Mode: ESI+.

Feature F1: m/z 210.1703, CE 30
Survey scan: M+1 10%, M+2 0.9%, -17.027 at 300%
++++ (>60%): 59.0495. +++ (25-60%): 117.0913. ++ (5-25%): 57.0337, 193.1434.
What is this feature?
Main product ions: 193.1434 C9H21O4+, 117.0913 C6H13O2+, 59.0495 C3H7O+. Ion C9H24NO4+, likely [M+NH4]+ of C9H20O4; structure open. RT 1.2 min.
Chance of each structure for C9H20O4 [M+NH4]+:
1-[2-(2-hydroxypropoxy)propoxy]propan-2-ol, CC(O)COCC(C)OCC(C)O 14%
3-[3-(3-hydroxypropoxy)propoxy]propan-1-ol, OCCCOCCCOCCCO 12%
2-[2-(2-hydroxypropoxy)propoxy]propan-1-ol, CC(O)COC(C)COC(C)CO 7%
something else 67%

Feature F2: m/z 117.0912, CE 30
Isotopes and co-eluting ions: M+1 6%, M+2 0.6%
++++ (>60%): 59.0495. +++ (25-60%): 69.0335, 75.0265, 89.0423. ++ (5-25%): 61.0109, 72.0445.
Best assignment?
Peaks explained: 69.0335 C4H5O+, 59.0495 C3H7O+. Composition C6H13O2+; not identified further. RT 1.2 min.

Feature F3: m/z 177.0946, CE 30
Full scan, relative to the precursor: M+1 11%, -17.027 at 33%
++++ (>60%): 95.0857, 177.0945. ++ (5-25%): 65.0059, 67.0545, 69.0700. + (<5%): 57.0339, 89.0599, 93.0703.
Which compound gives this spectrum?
Main product ions: 95.0857 C7H11+, 69.0700 C5H9+, 67.0545 C5H7+. Ion C8H17O2S+, likely [M+H]+ of C8H16O2S; structure open. RT 1.2 min.

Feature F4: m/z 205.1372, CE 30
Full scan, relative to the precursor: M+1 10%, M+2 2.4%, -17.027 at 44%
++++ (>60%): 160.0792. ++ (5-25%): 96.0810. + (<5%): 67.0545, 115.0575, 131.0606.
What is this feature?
Main product ions: 160.0792 C7H14NOS+, 115.0575 C6H11S+, 96.0810 C6H10N+, 67.0545 C5H7+. Best ion formula, uncertain: C9H21N2OS+. RT 1.2 min.

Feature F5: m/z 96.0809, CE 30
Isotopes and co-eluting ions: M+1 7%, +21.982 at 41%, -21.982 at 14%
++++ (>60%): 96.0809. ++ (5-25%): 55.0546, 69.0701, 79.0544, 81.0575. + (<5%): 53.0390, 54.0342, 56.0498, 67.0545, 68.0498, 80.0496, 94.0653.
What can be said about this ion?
Assigned ions: 79.0544 C6H7+, 69.0701 C5H9+, 55.0546 C4H7+. Composition C6H10N+; not identified further. Possibly formed in the source. RT 1.2 min.

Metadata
Organism: Arabidopsis thaliana
MS platform: Thermo Q Exactive HF hybrid Orbitrap
Method: HILIC amide, positive mode
Material: plant tissue
Title: Arabidopsis Nit1 knockout metabolomics
